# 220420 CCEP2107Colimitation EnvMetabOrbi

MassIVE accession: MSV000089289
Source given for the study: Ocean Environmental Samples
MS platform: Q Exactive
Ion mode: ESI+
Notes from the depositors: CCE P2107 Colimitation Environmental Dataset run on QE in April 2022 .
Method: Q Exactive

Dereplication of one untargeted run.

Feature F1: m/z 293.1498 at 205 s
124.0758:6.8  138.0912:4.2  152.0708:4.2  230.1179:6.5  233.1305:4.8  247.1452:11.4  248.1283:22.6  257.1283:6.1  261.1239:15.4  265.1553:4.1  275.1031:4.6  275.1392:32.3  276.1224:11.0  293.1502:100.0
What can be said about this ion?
Likely formula C15H20N2O4 ([M+H]+, ion C15H21N2O4+).
Annotated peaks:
m/z 124.0758 C7H10NO+
m/z 138.0912 C8H12NO+
m/z 152.0708 C8H10NO2+
m/z 230.1179 C14H16NO2+ (loss of CH5NO2)
m/z 247.1452 C14H19N2O2+ (loss of CH2O2)
m/z 248.1283 C14H18NO3+ (loss of CH3NO)
m/z 257.1283 C15H17N2O2+ (loss of 2 H2O)
m/z 261.1239 C14H17N2O3+ (loss of CH4O)
m/z 265.1553 C14H21N2O3+ (loss of CO)
m/z 275.1392 C15H19N2O3+ (loss of H2O)
m/z 276.1224 C15H18NO4+ (loss of NH3)
m/z 293.1502 C15H21N2O4+ precursor
Structure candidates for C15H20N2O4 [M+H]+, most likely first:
Bripiodionen, CC(C)C1OC(=C2C(=O)C(CC(N)=O)N=C2O)C=CC1C, p=6%
Epiderstatin, CC1CC(C)C(O)=NC1=CC(=O)CC1CC(=O)N=C(O)C1, p=5%
none of these, p=89%

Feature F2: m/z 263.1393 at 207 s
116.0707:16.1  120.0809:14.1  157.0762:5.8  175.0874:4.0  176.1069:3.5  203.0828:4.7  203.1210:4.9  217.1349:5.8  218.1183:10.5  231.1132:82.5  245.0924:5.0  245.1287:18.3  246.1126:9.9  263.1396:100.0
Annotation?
Ion formula C14H19N2O3+; adduct and structure open.
Annotated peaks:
m/z 116.0707 C5H10NO2+
m/z 120.0809 C8H10N+
m/z 157.0762 C10H9N2+
m/z 175.0874 C10H11N2O+ (loss of C4H8O2)
m/z 176.1069 C11H14NO+ (loss of C3H5NO2)
m/z 203.0828 C11H11N2O2+ (loss of C3H8O)
m/z 218.1183 C13H16NO2+ (loss of CH3NO)
m/z 231.1132 C13H15N2O2+ (loss of CH4O)
m/z 245.1287 C14H17N2O2+ (loss of H2O)
m/z 246.1126 C14H16NO3+ (loss of NH3)
m/z 263.1396 C14H19N2O3+ precursor

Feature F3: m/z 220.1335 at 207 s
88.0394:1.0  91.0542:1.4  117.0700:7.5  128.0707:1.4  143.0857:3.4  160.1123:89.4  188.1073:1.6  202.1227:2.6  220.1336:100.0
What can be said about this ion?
Ion formula C13H18NO2+; adduct and structure open.
Annotated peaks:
m/z 117.0700 C9H9+
m/z 160.1123 C11H14N+ (loss of C2H4O2)
m/z 220.1336 C13H18NO2+ precursor

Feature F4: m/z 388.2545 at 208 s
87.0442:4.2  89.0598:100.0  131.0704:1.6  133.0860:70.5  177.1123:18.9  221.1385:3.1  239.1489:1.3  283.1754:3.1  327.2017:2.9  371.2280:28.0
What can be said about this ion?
C16H34O9, seen as [M+NH4]+; assigned to Octaethylene glycol, OCCOCCOCCOCCOCCOCCOCCOCCO.
Annotated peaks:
m/z 87.0442 C4H7O2+
m/z 89.0598 C4H9O2+
m/z 133.0860 C6H13O3+
m/z 177.1123 C8H17O4+
m/z 371.2280 C16H35O9+ (loss of NH3)
Structure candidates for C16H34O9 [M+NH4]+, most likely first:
Octaethylene glycol, OCCOCCOCCOCCOCCOCCOCCOCCO, p=91%
none of these, p=9%

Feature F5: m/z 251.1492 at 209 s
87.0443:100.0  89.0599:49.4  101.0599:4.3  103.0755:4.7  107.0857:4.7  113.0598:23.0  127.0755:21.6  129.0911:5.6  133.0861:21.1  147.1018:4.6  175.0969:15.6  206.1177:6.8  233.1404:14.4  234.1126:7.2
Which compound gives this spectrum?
Likely formula C11H22O6 ([M+H]+, ion C11H23O6+).
Annotated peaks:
m/z 87.0443 C4H7O2+
m/z 89.0599 C4H9O2+
m/z 101.0599 C5H9O2+
m/z 103.0755 C5H11O2+
m/z 107.0857 C8H11+
m/z 113.0598 C6H9O2+
m/z 127.0755 C7H11O2+
m/z 129.0911 C7H13O2+
m/z 133.0861 C6H13O3+
m/z 147.1018 C7H15O3+
m/z 175.0969 C8H15O4+ (loss of C3H8O2)

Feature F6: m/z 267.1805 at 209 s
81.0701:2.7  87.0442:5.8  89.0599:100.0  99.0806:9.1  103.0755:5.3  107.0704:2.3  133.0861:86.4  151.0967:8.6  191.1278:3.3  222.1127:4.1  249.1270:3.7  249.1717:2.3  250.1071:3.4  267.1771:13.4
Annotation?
Ion formula C12H27O6+; adduct and structure open.
Annotated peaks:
m/z 87.0442 C4H7O2+
m/z 89.0599 C4H9O2+
m/z 99.0806 C6H11O+
m/z 103.0755 C5H11O2+
m/z 133.0861 C6H13O3+
m/z 151.0967 C6H15O4+

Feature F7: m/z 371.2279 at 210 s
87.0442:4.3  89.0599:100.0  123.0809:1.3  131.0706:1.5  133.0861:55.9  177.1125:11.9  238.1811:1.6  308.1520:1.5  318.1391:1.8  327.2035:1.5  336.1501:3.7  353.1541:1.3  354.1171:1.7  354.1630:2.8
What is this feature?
C16H34O9, seen as [M+H]+; assigned to Octaethylene glycol, OCCOCCOCCOCCOCCOCCOCCOCCO. Class: Organooxygen compounds.
Annotated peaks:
m/z 87.0442 C4H7O2+
m/z 89.0599 C4H9O2+
m/z 133.0861 C6H13O3+
m/z 177.1125 C8H17O4+
Structure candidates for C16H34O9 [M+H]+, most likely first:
Octaethylene glycol, OCCOCCOCCOCCOCCOCCOCCOCCO, p=92%
none of these, p=8%

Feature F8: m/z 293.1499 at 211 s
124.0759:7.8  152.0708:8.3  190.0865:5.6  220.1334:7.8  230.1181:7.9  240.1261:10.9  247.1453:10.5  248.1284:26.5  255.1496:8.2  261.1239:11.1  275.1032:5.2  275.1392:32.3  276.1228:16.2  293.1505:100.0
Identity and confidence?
Ion formula C15H21N2O4+; adduct and structure open.
Annotated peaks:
m/z 124.0759 C7H10NO+
m/z 152.0708 C8H10NO2+
m/z 190.0865 C11H12NO2+
m/z 220.1334 C13H18NO2+ (loss of C2H3NO2)
m/z 230.1181 C14H16NO2+ (loss of CH5NO2)
m/z 240.1261 C15H16N2O+•
m/z 247.1453 C14H19N2O2+ (loss of CH2O2)
m/z 248.1284 C14H18NO3+ (loss of CH3NO)
m/z 261.1239 C14H17N2O3+ (loss of CH4O)
m/z 275.1392 C15H19N2O3+ (loss of H2O)
m/z 276.1228 C15H18NO4+ (loss of NH3)
m/z 293.1505 C15H21N2O4+ precursor

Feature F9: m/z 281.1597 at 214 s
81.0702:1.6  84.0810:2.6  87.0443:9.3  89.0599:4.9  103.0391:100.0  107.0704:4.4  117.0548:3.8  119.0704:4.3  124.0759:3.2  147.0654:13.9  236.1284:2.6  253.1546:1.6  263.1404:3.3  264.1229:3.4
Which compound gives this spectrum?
Likely formula C12H24O7 ([M+H]+, ion C12H25O7+).
Annotated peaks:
m/z 87.0443 C4H7O2+
m/z 89.0599 C4H9O2+
m/z 103.0391 C4H7O3+
m/z 107.0704 C4H11O3+
m/z 119.0704 C5H11O3+
m/z 147.0654 C6H11O4+

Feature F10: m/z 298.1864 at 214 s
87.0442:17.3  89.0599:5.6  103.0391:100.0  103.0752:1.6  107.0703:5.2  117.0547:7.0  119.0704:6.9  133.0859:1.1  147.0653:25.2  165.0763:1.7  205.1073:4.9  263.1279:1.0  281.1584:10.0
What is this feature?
Likely formula C12H24O7 ([M+NH4]+, ion C12H28NO7+).
Annotated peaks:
m/z 87.0442 C4H7O2+
m/z 89.0599 C4H9O2+
m/z 103.0391 C4H7O3+
m/z 107.0703 C4H11O3+
m/z 117.0547 C5H9O3+
m/z 119.0704 C5H11O3+
m/z 147.0653 C6H11O4+
m/z 205.1073 C9H17O5+ (loss of C3H11NO2)

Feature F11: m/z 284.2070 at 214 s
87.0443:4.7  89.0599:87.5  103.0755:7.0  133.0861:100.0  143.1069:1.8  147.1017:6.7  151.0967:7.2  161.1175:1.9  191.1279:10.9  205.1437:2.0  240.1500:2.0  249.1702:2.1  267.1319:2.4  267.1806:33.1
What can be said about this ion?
Likely formula C12H26O6 ([M+NH4]+, ion C12H30NO6+).
Annotated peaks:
m/z 87.0443 C4H7O2+
m/z 89.0599 C4H9O2+
m/z 103.0755 C5H11O2+
m/z 133.0861 C6H13O3+
m/z 147.1017 C7H15O3+
m/z 151.0967 C6H15O4+
m/z 191.1279 C9H19O4+ (loss of C3H11NO2)
m/z 267.1806 C12H27O6+ (loss of NH3)
Structure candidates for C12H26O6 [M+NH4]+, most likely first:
CC(CO)OCC(C)OCCOCCOCCO (in silico), p=5%
CC(O)COC(C)COCCOCCOCCO (in silico), p=5%
COCCOCCOCCOCCOC(C)CO, p=3%
none of these, p=87%

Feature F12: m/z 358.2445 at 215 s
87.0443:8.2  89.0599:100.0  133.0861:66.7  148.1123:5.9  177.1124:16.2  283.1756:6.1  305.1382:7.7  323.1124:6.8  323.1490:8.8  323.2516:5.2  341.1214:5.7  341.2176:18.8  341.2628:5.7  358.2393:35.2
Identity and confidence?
Likely formula C15H32O8 ([M+NH4]+, ion C15H36NO8+).
Annotated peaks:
m/z 87.0443 C4H7O2+
m/z 89.0599 C4H9O2+
m/z 133.0861 C6H13O3+
m/z 177.1124 C8H17O4+
m/z 283.1756 C12H27O7+ (loss of C3H9NO)
m/z 341.2176 C15H33O8+ (loss of NH3)
Structure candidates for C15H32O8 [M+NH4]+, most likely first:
COCCOCCOCCOCCOCCOCCOCCO, p=30%
OCCCOCCOCCOCCOCCOCCOCCO, p=19%
CC(O)COCCOCCOCCOCCOCCOCCO, p=17%
CC(CO)OCCOCCOCCOCCOCCOCCO (in silico), p=3%
none of these, p=31%

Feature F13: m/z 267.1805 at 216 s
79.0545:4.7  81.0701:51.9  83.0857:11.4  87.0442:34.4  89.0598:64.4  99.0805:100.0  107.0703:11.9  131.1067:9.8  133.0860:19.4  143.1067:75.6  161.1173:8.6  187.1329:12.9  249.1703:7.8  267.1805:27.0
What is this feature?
Ion formula C12H27O6+; adduct and structure open.
Annotated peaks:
m/z 79.0545 C6H7+
m/z 81.0701 C6H9+
m/z 83.0857 C6H11+
m/z 87.0442 C4H7O2+
m/z 89.0598 C4H9O2+
m/z 99.0805 C6H11O+
m/z 107.0703 C4H11O3+
m/z 131.1067 C7H15O2+
m/z 133.0860 C6H13O3+
m/z 143.1067 C8H15O2+
m/z 161.1173 C8H17O3+
m/z 187.1329 C10H19O3+ (loss of C2H8O3)
m/z 249.1703 C12H25O5+ (loss of H2O)
m/z 267.1805 C12H27O6+ precursor

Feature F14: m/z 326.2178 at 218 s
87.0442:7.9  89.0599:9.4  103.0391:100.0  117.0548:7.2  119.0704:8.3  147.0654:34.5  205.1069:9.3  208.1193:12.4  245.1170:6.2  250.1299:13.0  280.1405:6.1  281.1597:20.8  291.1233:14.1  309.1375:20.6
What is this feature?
Likely formula C14H28O7 ([M+NH4]+, ion C14H32NO7+).
Annotated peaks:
m/z 87.0442 C4H7O2+
m/z 89.0599 C4H9O2+
m/z 103.0391 C4H7O3+
m/z 117.0548 C5H9O3+
m/z 119.0704 C5H11O3+
m/z 147.0654 C6H11O4+
m/z 281.1597 C12H25O7+ (loss of C2H7N)

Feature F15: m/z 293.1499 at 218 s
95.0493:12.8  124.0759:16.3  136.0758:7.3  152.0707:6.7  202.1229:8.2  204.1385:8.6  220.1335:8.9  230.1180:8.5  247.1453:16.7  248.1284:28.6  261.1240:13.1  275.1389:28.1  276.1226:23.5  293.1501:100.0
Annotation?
Likely formula C15H20N2O4 ([M+H]+, ion C15H21N2O4+).
Annotated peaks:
m/z 95.0493 C6H7O+
m/z 124.0759 C7H10NO+
m/z 136.0758 C8H10NO+
m/z 152.0707 C8H10NO2+
m/z 202.1229 C13H16NO+ (loss of C2H5NO3)
m/z 204.1385 C13H18NO+ (loss of C2H3NO3)
m/z 220.1335 C13H18NO2+ (loss of C2H3NO2)
m/z 230.1180 C14H16NO2+ (loss of CH5NO2)
m/z 247.1453 C14H19N2O2+ (loss of CH2O2)
m/z 248.1284 C14H18NO3+ (loss of CH3NO)
m/z 261.1240 C14H17N2O3+ (loss of CH4O)
m/z 275.1389 C15H19N2O3+ (loss of H2O)
m/z 276.1226 C15H18NO4+ (loss of NH3)
m/z 293.1501 C15H21N2O4+ precursor
Structure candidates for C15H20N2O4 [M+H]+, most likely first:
Epiderstatin, CC1CC(C)C(O)=NC1=CC(=O)CC1CC(=O)N=C(O)C1, p=10%
Bripiodionen, CC(C)C1OC(=C2C(=O)C(CC(N)=O)N=C2O)C=CC1C, p=6%
none of these, p=84%

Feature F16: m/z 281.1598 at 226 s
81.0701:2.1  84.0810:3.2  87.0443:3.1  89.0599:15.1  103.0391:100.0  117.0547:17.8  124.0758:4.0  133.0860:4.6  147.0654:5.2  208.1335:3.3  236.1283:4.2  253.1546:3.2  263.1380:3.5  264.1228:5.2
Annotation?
Likely formula C12H24O7 ([M+H]+, ion C12H25O7+). Class: Carboxylic acids and derivatives.
Annotated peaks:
m/z 89.0599 C4H9O2+
m/z 103.0391 C4H7O3+
m/z 117.0547 C5H9O3+
m/z 133.0860 C6H13O3+
m/z 147.0654 C6H11O4+

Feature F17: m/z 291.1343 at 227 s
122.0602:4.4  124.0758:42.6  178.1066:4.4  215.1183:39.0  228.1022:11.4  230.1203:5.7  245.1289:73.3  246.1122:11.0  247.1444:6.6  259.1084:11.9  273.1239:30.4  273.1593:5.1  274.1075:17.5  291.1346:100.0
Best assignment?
Ion formula C15H19N2O4+; adduct and structure open.
Annotated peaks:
m/z 122.0602 C7H8NO+
m/z 124.0758 C7H10NO+
m/z 215.1183 C13H15N2O+ (loss of C2H4O3)
m/z 228.1022 C14H14NO2+ (loss of CH5NO2)
m/z 245.1289 C14H17N2O2+ (loss of CH2O2)
m/z 246.1122 C14H16NO3+ (loss of CH3NO)
m/z 247.1444 C14H19N2O2+ (loss of CO2)
m/z 259.1084 C14H15N2O3+ (loss of CH4O)
m/z 273.1239 C15H17N2O3+ (loss of H2O)
m/z 274.1075 C15H16NO4+ (loss of NH3)
m/z 291.1346 C15H19N2O4+ precursor

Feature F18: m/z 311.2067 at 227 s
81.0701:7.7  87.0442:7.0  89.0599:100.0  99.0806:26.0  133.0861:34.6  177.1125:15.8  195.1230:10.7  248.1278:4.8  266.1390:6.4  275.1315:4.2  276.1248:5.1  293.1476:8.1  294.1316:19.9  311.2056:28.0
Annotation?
Likely formula C14H30O7 ([M+H]+, ion C14H31O7+).
Annotated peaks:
m/z 81.0701 C6H9+
m/z 87.0442 C4H7O2+
m/z 89.0599 C4H9O2+
m/z 99.0806 C6H11O+
m/z 133.0861 C6H13O3+
m/z 177.1125 C8H17O4+
m/z 195.1230 C8H19O5+
m/z 311.2056 C14H31O7+ precursor
Structure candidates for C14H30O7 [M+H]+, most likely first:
CCC(CO)(CO)COCCOCCOCCOCCO, p=23%
none of these, p=77%

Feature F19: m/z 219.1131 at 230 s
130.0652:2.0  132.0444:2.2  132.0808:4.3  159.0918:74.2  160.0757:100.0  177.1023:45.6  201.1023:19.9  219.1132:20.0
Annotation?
Ion formula C12H15N2O2+; adduct and structure open. Class: Indoles and derivatives.
Annotated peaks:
m/z 132.0808 C9H10N+ (loss of C3H5NO2)
m/z 159.0918 C10H11N2+ (loss of C2H4O2)
m/z 160.0757 C10H10NO+ (loss of C2H5NO)
m/z 177.1023 C10H13N2O+ (loss of C2H2O)
m/z 201.1023 C12H13N2O+ (loss of H2O)
m/z 219.1132 C12H15N2O2+ precursor

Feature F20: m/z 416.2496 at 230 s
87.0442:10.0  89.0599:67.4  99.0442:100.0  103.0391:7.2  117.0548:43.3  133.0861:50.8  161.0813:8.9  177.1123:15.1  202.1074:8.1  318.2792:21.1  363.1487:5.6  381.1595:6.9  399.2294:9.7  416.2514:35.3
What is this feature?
Likely formula C17H34O10 ([M+NH4]+, ion C17H38NO10+).
Annotated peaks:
m/z 87.0442 C4H7O2+
m/z 89.0599 C4H9O2+
m/z 99.0442 C5H7O2+
m/z 103.0391 C4H7O3+
m/z 117.0548 C5H9O3+
m/z 133.0861 C6H13O3+
m/z 161.0813 C7H13O4+
m/z 177.1123 C8H17O4+
m/z 202.1074 C9H16NO4+
m/z 416.2514 C17H38NO10+ precursor
Structure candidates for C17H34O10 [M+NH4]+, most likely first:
COC(=O)COCCOCCOCCOCCOCCOCCOCCO, p=10%
O=C(O)CCOCCOCCOCCOCCOCCOCCOCCO, p=9%
none of these, p=81%

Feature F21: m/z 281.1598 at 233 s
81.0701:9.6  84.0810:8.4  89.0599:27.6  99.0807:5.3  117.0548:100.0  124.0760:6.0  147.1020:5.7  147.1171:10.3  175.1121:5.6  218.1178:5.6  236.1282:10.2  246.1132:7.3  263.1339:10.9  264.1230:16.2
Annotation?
Likely formula C12H24O7 ([M+H]+, ion C12H25O7+).
Annotated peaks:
m/z 81.0701 C6H9+
m/z 89.0599 C4H9O2+
m/z 99.0807 C6H11O+
m/z 117.0548 C5H9O3+
m/z 147.1020 C7H15O3+
m/z 147.1171 C11H15+
Structure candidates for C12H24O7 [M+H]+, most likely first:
COCCOCCOCCOCCOCC(=O)OC, p=12%
COCCOCCOCCOCCOC(=O)COC, p=6%
none of these, p=82%

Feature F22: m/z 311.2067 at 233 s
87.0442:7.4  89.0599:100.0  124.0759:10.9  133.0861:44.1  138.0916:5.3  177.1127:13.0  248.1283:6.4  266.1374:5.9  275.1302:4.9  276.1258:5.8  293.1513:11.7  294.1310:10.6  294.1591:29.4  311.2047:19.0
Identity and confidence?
Likely formula C14H30O7 ([M+H]+, ion C14H31O7+).
Annotated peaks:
m/z 87.0442 C4H7O2+
m/z 89.0599 C4H9O2+
m/z 133.0861 C6H13O3+
m/z 177.1127 C8H17O4+
m/z 311.2047 C14H31O7+ precursor
Structure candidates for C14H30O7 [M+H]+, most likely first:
CCC(CO)(CO)COCCOCCOCCOCCO, p=22%
none of these, p=78%

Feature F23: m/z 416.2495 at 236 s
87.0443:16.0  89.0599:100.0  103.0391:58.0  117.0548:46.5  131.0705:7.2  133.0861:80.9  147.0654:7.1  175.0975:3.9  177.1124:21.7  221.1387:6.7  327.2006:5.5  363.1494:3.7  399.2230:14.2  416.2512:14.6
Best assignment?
Likely formula C17H34O10 ([M+NH4]+, ion C17H38NO10+).
Annotated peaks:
m/z 87.0443 C4H7O2+
m/z 89.0599 C4H9O2+
m/z 103.0391 C4H7O3+
m/z 117.0548 C5H9O3+
m/z 131.0705 C6H11O3+
m/z 133.0861 C6H13O3+
m/z 147.0654 C6H11O4+
m/z 177.1124 C8H17O4+
m/z 221.1387 C10H21O5+
m/z 327.2006 C14H31O8+ (loss of C3H7NO2)
m/z 399.2230 C17H35O10+ (loss of NH3)
m/z 416.2512 C17H38NO10+ precursor
Structure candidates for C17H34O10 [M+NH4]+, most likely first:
COC(=O)COCCOCCOCCOCCOCCOCCOCCO, p=37%
O=C(O)CCOCCOCCOCCOCCOCCOCCOCCO, p=7%
none of these, p=56%

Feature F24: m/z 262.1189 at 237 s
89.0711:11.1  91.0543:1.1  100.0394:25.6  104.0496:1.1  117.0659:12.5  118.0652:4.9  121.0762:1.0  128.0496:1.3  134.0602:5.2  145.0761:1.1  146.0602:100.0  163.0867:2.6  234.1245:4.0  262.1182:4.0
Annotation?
Likely formula C13H15N3O3 ([M+H]+, ion C13H16N3O3+).
Annotated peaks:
m/z 89.0711 C3H9N2O+
m/z 100.0394 C4H6NO2+
m/z 117.0659 C4H9N2O2+
m/z 118.0652 C8H8N+
m/z 134.0602 C8H8NO+
m/z 146.0602 C9H8NO+
m/z 234.1245 C12H16N3O2+ (loss of CO)
m/z 262.1182 C13H16N3O3+ precursor

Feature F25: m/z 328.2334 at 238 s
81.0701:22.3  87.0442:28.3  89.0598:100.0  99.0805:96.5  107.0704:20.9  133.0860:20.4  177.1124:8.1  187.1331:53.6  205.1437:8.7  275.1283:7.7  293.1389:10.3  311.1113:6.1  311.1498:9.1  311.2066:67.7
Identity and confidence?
Likely formula C14H30O7 ([M+NH4]+, ion C14H34NO7+).
Annotated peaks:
m/z 81.0701 C6H9+
m/z 87.0442 C4H7O2+
m/z 89.0598 C4H9O2+
m/z 99.0805 C6H11O+
m/z 107.0704 C4H11O3+
m/z 133.0860 C6H13O3+
m/z 177.1124 C8H17O4+
m/z 311.2066 C14H31O7+ (loss of NH3)

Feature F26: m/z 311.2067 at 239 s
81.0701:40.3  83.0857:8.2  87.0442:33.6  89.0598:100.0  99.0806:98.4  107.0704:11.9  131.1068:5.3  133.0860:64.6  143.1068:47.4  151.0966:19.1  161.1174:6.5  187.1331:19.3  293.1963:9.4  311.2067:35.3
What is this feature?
Likely formula C14H30O7 ([M+H]+, ion C14H31O7+).
Annotated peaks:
m/z 81.0701 C6H9+
m/z 83.0857 C6H11+
m/z 87.0442 C4H7O2+
m/z 89.0598 C4H9O2+
m/z 99.0806 C6H11O+
m/z 107.0704 C4H11O3+
m/z 131.1068 C7H15O2+
m/z 133.0860 C6H13O3+
m/z 143.1068 C8H15O2+
m/z 151.0966 C6H15O4+
m/z 161.1174 C8H17O3+
m/z 293.1963 C14H29O6+ (loss of H2O)
m/z 311.2067 C14H31O7+ precursor

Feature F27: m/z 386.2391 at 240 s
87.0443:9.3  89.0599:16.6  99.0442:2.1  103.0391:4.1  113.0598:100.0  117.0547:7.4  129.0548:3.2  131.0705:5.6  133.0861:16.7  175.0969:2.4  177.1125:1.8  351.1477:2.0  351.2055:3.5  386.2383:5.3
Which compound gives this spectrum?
Likely formula C16H32O9 ([M+NH4]+, ion C16H36NO9+).
Annotated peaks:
m/z 87.0443 C4H7O2+
m/z 89.0599 C4H9O2+
m/z 103.0391 C4H7O3+
m/z 113.0598 C6H9O2+
m/z 117.0547 C5H9O3+
m/z 131.0705 C6H11O3+
m/z 133.0861 C6H13O3+
m/z 386.2383 C16H36NO9+ precursor

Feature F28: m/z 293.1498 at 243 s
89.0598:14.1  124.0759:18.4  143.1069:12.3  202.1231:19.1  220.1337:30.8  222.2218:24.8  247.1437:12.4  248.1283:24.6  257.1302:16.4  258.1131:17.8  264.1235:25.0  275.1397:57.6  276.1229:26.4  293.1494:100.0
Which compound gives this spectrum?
Ion formula C15H21N2O4+; adduct and structure open.
Annotated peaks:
m/z 124.0759 C7H10NO+
m/z 143.1069 C8H15O2+
m/z 202.1231 C13H16NO+ (loss of C2H5NO3)
m/z 220.1337 C13H18NO2+ (loss of C2H3NO2)
m/z 247.1437 C14H19N2O2+ (loss of CH2O2)
m/z 248.1283 C14H18NO3+ (loss of CH3NO)
m/z 258.1131 C15H16NO3+ (loss of H2O + NH3)
m/z 264.1235 C14H18NO4+ (loss of CH3N)
m/z 275.1397 C15H19N2O3+ (loss of H2O)
m/z 276.1229 C15H18NO4+ (loss of NH3)
m/z 293.1494 C15H21N2O4+ precursor
Structure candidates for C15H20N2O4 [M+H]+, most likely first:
Epiderstatin, CC1CC(C)C(O)=NC1=CC(=O)CC1CC(=O)N=C(O)C1, p=15%
Bripiodionen, CC(C)C1OC(=C2C(=O)C(CC(N)=O)N=C2O)C=CC1C, p=9%
none of these, p=76%

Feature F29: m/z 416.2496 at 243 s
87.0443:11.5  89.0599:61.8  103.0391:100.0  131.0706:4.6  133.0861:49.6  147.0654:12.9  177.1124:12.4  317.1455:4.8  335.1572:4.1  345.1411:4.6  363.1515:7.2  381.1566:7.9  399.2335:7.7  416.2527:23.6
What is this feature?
Likely formula C17H34O10 ([M+NH4]+, ion C17H38NO10+).
Annotated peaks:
m/z 87.0443 C4H7O2+
m/z 89.0599 C4H9O2+
m/z 103.0391 C4H7O3+
m/z 131.0706 C6H11O3+
m/z 133.0861 C6H13O3+
m/z 147.0654 C6H11O4+
m/z 177.1124 C8H17O4+
m/z 317.1455 C11H25O10+ (loss of C6H13N)
m/z 416.2527 C17H38NO10+ precursor
Structure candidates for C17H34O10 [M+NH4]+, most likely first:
COC(=O)COCCOCCOCCOCCOCCOCCOCCO, p=37%
O=C(O)CCOCCOCCOCCOCCOCCOCCOCCO, p=7%
none of these, p=56%

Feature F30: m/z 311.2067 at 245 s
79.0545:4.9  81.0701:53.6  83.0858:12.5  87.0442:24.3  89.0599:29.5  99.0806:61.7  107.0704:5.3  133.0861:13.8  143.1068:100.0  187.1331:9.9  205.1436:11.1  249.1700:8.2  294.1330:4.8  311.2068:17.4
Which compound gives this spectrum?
Likely formula C14H30O7 ([M+H]+, ion C14H31O7+).
Annotated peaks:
m/z 79.0545 C6H7+
m/z 81.0701 C6H9+
m/z 83.0858 C6H11+
m/z 87.0442 C4H7O2+
m/z 89.0599 C4H9O2+
m/z 99.0806 C6H11O+
m/z 107.0704 C4H11O3+
m/z 133.0861 C6H13O3+
m/z 143.1068 C8H15O2+
m/z 205.1436 C10H21O4+
m/z 249.1700 C12H25O5+ (loss of C2H6O2)
m/z 311.2068 C14H31O7+ precursor
